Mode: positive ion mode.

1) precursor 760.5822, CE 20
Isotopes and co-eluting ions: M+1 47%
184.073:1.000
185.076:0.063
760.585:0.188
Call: C42H83NO8P+; most likely C42H82NO8P as [M+H]+. No structure assigned. Class: Glycerophospholipids. Confidence 0.98. Eluted at 4.5 min.
Peak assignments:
184.073 = C5H15NO4P+
760.585 = precursor

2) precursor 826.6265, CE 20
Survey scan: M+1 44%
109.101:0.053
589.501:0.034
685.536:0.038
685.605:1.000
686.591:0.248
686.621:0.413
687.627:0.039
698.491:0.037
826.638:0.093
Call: C47H89NO8P+; most likely C47H88NO8P as [M+H]+. No structure assigned. Class: Glycerophospholipids. Confidence 0.97. Eluted at 5.7 min.
Peak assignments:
109.101 = C8H13+
686.621 = C41H85NO4P+
826.638 = precursor

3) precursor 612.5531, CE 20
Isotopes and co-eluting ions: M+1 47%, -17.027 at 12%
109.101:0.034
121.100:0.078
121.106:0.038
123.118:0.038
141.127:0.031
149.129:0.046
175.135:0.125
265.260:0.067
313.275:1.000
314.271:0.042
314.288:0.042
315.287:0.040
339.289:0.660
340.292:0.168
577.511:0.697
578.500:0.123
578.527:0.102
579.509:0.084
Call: C37H74NO5+; most likely C37H70O5 as [M+NH4]+. No structure assigned. Class: Glycerolipids. Confidence 0.95. Eluted at 5.4 min.
Peak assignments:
175.135 = C12H17N+•
313.275 = C19H37O3+
314.271 = C18H36NO3+
339.289 = C21H39O3+

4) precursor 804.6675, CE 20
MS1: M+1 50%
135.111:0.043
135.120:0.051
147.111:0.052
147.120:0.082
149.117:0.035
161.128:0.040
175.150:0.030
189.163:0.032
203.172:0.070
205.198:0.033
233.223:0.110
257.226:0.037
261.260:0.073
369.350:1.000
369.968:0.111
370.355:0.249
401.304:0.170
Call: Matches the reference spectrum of BBGL-I. Formula C49H86O7, ion [M+NH4]+, structure CCCCCCCCCCCCCCCC(=O)OCC1OC(OC2CCC3(C)C(=CCC4C3CCC3(C)C(C(C)CCCC(C)C)CCC43)C2)C(O)C(O)C1O. The spectrum does not place double bonds or branches. Compound class: Lipids and lipid-like molecules > Steroids and steroid derivatives. Eluted at 5.9 min.
Peak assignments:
149.117 = C7H17O3+
189.163 = C14H21+
257.226 = C19H29+
261.260 = C19H33+
369.350 = C27H45+
401.304 = C26H41O3+

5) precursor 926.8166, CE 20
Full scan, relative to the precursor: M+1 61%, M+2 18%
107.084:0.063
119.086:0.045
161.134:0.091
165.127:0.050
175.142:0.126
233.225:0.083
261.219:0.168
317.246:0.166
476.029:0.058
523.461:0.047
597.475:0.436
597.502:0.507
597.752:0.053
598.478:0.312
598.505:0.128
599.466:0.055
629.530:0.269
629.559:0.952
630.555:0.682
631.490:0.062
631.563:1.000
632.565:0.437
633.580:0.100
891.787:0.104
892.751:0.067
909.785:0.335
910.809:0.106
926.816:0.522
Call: The ion is C59H108NO6+. Class: Glycerolipids. Confidence 0.96. Eluted at 8.8 min.
Peak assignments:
107.084 = C8H11+
119.086 = C9H11+
165.127 = C11H17O+
233.225 = C17H29+
317.246 = C21H33O2+
597.475 = C38H63NO4+•
599.466 = C38H63O5+
630.555 = C41H74O4+•
631.490 = C39H67O6+
631.563 = C41H75O4+
633.580 = C41H77O4+
909.785 = C59H105O6+ (loss of NH3)
926.816 = precursor

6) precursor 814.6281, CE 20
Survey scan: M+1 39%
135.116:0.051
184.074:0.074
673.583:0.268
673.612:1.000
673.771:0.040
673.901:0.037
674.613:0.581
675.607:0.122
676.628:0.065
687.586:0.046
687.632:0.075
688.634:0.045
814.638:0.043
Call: The ion is C46H89NO8P+. Class: Glycerophospholipids. Confidence 0.97. Eluted at 5.8 min.
Peak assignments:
673.612 = C44H81O4+
675.607 = C40H84O5P+
687.586 = C44H80O3P+
687.632 = C45H83O4+
814.638 = precursor

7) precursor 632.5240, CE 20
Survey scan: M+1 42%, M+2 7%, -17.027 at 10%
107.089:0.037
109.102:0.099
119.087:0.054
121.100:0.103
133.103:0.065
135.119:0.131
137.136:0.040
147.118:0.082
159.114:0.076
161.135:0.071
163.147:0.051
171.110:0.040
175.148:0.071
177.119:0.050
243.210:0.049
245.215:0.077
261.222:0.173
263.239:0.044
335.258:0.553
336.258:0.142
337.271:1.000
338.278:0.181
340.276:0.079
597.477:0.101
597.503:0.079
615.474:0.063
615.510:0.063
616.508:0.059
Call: C39H70NO5+; most likely C39H66O5 as [M+NH4]+. No structure assigned. Class: Glycerolipids. Confidence 0.95. Eluted at 4.5 min.
Peak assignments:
109.102 = C8H13+
163.147 = C12H19+
175.148 = C13H19+
243.210 = C18H27+
261.222 = C18H29O+
335.258 = C21H35O3+
337.271 = C21H37O3+

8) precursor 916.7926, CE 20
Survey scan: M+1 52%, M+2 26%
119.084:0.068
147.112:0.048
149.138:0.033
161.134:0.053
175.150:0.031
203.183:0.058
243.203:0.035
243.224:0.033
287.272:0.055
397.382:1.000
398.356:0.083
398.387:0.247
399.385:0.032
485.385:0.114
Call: [M+NH4]+ of C57H102O7; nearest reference CCCCCCCCCCCCCCCCCCCCCC(=O)OCC1OC(OC2CCC3(C)C(=CCC4C3CCC3(C)C(C(C)CCC(CC)C(C)C)CCC43)C2)C(O)C(O)C1O, or a close isomer. The spectrum does not place double bonds or branches. Eluted at 7.5 min.
Peak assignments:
287.272 = C21H35+
397.382 = C29H49+
485.385 = C28H53O6+

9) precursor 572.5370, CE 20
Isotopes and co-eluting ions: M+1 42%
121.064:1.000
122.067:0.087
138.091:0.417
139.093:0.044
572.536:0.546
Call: Putatively N-[2-(4-hydroxyphenyl)ethyl]triacontanamide (C38H69NO2, [M+H]+): CCCCCCCCCCCCCCCCCCCCCCCCCCCCCC(=O)NCCc1ccc(O)cc1 Chain isomers are possible. (Benzenoids > Phenols). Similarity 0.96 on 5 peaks. Eluted at 5.5 min.
Peak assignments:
121.064 = C8H9O+
138.091 = C8H12NO+
572.536 = precursor

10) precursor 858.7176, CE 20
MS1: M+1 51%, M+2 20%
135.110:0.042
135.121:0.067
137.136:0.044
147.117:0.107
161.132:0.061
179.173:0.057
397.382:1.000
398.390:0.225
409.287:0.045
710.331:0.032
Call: [M+NH4]+ of C53H92O7: Sitoindoside II, CCCCCCCCC=CCCCCCCCC(=O)OCC1OC(OC2CCC3(C)C(=CCC4C3CCC3(C)C(C(C)CCC(CC)C(C)C)CCC43)C2)C(O)C(O)C1O, or an isomer much like it. Class: Steroids and steroid derivatives. Confidence 0.95. Eluted at 6.3 min.
Structure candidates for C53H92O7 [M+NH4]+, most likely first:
Sitoindoside II, CCCCCCCCC=CCCCCCCCC(=O)OCC1OC(OC2CCC3(C)C(=CCC4C3CCC3(C)C(C(C)CCC(CC)C(C)C)CCC43)C2)C(O)C(O)C1O (0.39)
other (0.61)
Peak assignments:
147.117 = C11H15+
161.132 = C12H17+
397.382 = C29H49+
398.390 = C29H50+•
409.287 = C31H37+

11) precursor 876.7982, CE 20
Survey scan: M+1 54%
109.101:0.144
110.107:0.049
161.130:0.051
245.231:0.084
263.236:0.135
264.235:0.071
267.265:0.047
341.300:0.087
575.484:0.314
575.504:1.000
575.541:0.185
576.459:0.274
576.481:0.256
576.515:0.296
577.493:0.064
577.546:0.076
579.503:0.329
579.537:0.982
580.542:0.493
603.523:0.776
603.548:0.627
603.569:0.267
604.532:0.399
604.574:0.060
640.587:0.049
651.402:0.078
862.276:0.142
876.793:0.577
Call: The ion is best explained as C55H106NO6+. Eluted at 8.9 min.
Peak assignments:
109.101 = C8H13+
263.236 = C18H31O+
575.504 = C37H67O4+
575.541 = C38H71O3+
576.515 = C37H68O4+•
579.503 = C36H67O5+
579.537 = C37H71O4+
603.523 = C38H69NO4+•
603.569 = C40H75O3+
604.532 = C38H70NO4+
640.587 = C39H78NO5+
876.793 = precursor

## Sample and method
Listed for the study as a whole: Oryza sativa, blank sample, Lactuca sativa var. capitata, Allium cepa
Instrument: Waters Xevo G2 Q-Tof
This injection: growth med: soil (promix and vermiculite); tissue: leaf, stem; organism: Allium fistulosum; cultivar: Kujou futonegi
Project: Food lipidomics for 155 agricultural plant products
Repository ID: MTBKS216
